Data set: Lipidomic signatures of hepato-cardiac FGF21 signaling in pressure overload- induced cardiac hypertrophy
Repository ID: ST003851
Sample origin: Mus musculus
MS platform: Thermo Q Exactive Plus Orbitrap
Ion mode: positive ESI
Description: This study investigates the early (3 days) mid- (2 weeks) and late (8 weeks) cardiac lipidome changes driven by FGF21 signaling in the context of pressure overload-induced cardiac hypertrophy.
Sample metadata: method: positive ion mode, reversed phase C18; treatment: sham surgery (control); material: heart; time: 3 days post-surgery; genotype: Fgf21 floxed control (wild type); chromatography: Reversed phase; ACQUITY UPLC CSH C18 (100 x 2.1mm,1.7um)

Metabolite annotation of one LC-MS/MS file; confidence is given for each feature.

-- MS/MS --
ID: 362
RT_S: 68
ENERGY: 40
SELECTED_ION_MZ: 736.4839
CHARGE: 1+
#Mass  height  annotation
57.071  8  C4H9+
59.050  6  C3H7O+
71.086  10  C5H11+
85.102  5  C6H13+
87.044  7  C4H7O2+
89.060  10  C4H9O2+
91.055  5  C7H7+
103.039  100  C4H7O3+
121.065  7  C8H9O+
133.086  4
147.080  3
149.095  3
165.091  2
184.073  3
235.117  5
247.205  9  C17H27O+
291.232  9  C19H31O2+
736.480  9  C37H70NO13+ precursor
Result: Ion C37H70NO13+, likely [M+NH4]+ of C37H66O13; structure open.
Structure candidates for C37H66O13 [M+NH4]+, most likely first: 0.45 CCCCCCCCCc1ccc(OCCOCCOCCOCCOCCOCCOCCOCCOCCOCCOCC(=O)O)cc1 | 0.07 CCC(C)CCC(CC)c1ccc(OCCOCCOCCOCCOCCOCCOCCOCCOCCOCCOCC(=O)O)cc1 | 0.48 not listed

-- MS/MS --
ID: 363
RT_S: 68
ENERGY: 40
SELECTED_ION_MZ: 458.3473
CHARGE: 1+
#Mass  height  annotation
57.071  20  C4H9+
71.086  34  C5H11+
85.102  16  C6H13+
88.113  7
89.060  61
91.055  14  C7H7+
93.070  14  C7H9+
121.065  57  C8H9O+
133.086  34
135.081  5  C9H11O+
147.080  9  C10H11O+
165.091  23  C10H13O2+
177.112  6
209.116  14
247.205  11  C17H27O+
291.231  13
315.179  100  C16H27O6+
441.319  32
Result: Ion formula C25H48NO6+; adduct and structure open.

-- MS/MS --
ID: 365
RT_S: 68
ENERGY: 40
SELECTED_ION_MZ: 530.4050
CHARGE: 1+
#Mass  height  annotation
57.071  15  C4H9+
58.066  14
71.086  20  C5H11+
88.112  43
89.060  64
121.065  30  C8H9O+
133.086  38
142.900  13
142.911  14
165.091  22  C10H13O2+
241.748  13
291.231  37  C19H31O2+
359.205  61  C18H31O7+
485.346  69  C27H49O7+ (loss of C2H7N)
530.405  100  C29H56NO7+ precursor
Result: Ion formula C29H56NO7+; adduct and structure open.

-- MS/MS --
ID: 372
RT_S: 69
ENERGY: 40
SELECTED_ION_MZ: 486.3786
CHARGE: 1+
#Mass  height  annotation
55.951  8
71.086  19  C5H11+
85.102  7  C6H13+
88.113  100
89.060  37
102.128  11
119.085  30  C9H11+
121.065  36  C8H9O+
133.086  20
165.091  11  C10H13O2+
173.976  8
315.179  72  C16H27O6+
336.964  8
441.320  56  C25H45O6+ (loss of C2H7N)
486.377  89  C27H52NO6+ precursor
Result: Ion formula probably C27H52NO6+.

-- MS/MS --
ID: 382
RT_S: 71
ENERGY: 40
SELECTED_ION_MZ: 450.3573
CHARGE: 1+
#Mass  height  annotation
55.055  8  C4H7+
57.034  3
60.082  19  C3H10N+
67.055  20  C5H7+
69.070  5  C5H9+
79.055  4  C6H7+
81.071  21  C6H9+
84.081  3
85.029  100  C4H5O2+
88.112  6  C5H14N+
91.055  3
93.070  3
95.086  15  C7H11+
109.101  5  C8H13+
122.028  2
144.102  5  C7H14NO2+
391.286  3
450.356  95  C27H48NO4+ precursor
Result: Lipid: CAR 20:3 (C27H47NO4, [M+H]+).

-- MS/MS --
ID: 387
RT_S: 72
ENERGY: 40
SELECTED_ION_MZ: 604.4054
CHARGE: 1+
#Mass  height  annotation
57.071  8  C4H9+
59.050  4  C3H7O+
71.086  10  C5H11+
85.102  5  C6H13+
86.097  5
89.060  6  C4H9O2+
91.055  5  C7H7+
103.039  100  C4H7O3+
121.065  11  C8H9O+
133.086  4
147.065  4  C6H11O4+
165.090  5
184.073  15  C9H12O4+•
209.117  4
235.116  4
247.205  6
291.231  8  C19H31O2+
604.412  7  C31H58NO10+ precursor
Result: Ion formula C31H58NO10+; adduct and structure open.

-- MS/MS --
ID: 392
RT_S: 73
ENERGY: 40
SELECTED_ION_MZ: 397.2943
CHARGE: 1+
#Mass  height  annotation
57.071  31  C4H9+
71.086  63  C5H11+
85.102  24  C6H13+
89.060  93
91.055  24  C7H7+
93.070  33  C7H9+
119.085  12  C9H11+
121.065  100  C8H9O+
133.086  33
165.091  43  C10H13O2+
177.113  11
271.153  91  C14H23O5+
291.232  19  C19H31O2+
305.789  13
313.668  12
Result: Ion formula C23H41O5+; adduct and structure open.

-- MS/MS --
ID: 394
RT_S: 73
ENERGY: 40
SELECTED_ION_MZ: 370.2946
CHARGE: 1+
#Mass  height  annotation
53.039  4
57.071  23  C4H9+
71.086  40  C5H11+
81.070  4
85.029  2
85.102  20  C6H13+
88.113  6
89.060  20
91.055  5  C7H7+
93.070  12  C7H9+
95.050  2
95.086  3
121.065  64  C8H9O+
133.086  10
165.091  30  C10H13O2+
209.118  3
227.127  100  C12H19O4+
353.948  2
Result: Ion formula C21H40NO4+; adduct and structure open. Likely class: Phenol ethers.

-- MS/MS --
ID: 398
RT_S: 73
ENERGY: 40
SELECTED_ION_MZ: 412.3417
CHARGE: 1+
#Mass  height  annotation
60.082  72  C3H10N+
85.029  100  C4H5O2+
95.086  5  C7H11+
353.268  7  C21H37O4+ (loss of C3H9N)
412.341  68  C24H46NO4+ precursor
Result: Ion formula C24H46NO4+; adduct and structure open. Likely class: Fatty Acyls.

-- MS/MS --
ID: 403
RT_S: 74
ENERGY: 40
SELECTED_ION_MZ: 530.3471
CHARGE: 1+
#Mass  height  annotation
57.071  10  C4H9+
69.034  4  C4H5O+
69.071  5  C5H9+
79.055  5  C6H7+
81.070  4  C6H9+
85.065  7  C5H9O+
91.055  19  C7H7+
105.070  4  C8H9+
111.081  7  C7H11O+
127.075  8  C7H11O2+
133.101  100  C10H13+
147.080  4
149.096  23  C10H13O+
153.091  8  C9H13O2+
171.101  17  C9H15O3+
189.112  20  C9H17O4+
337.200  6  C19H29O5+
485.288  6
Result: Ion C31H48NO6+, likely [M+NH4]+ of C31H44O6; structure open.

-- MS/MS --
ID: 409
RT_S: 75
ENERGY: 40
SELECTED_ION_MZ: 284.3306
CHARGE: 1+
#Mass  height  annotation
57.071  4  C4H9+
58.066  2  C3H8N+
60.082  19  C3H10N+
73.029  1
85.102  1
89.060  2
100.112  1  C6H14N+
133.086  1
133.104  1
239.148  3
284.330  100  C19H42N+ precursor
Result: Ion C19H42N+, likely [M]+ of C19H42N; structure open.
Structure candidates for C19H42N [M]+, most likely first: 0.11 cetrimonium, CCCCCCCCCCCCCCCC[N+](C)(C)C | 0.89 not listed

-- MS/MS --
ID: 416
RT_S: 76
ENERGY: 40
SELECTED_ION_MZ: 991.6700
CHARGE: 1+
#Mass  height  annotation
71.074  5
86.097  44  C5H12N+
98.984  3
104.107  85  C5H14NO+
125.000  26  C2H6O4P+
184.073  89  C5H15NO4P+
313.272  2
478.327  8
496.338  100
991.665  8  C48H101N2O14P2+ precursor
Result: Ion formula C48H101N2O14P2+; adduct and structure open. Likely class: Glycerophospholipids.
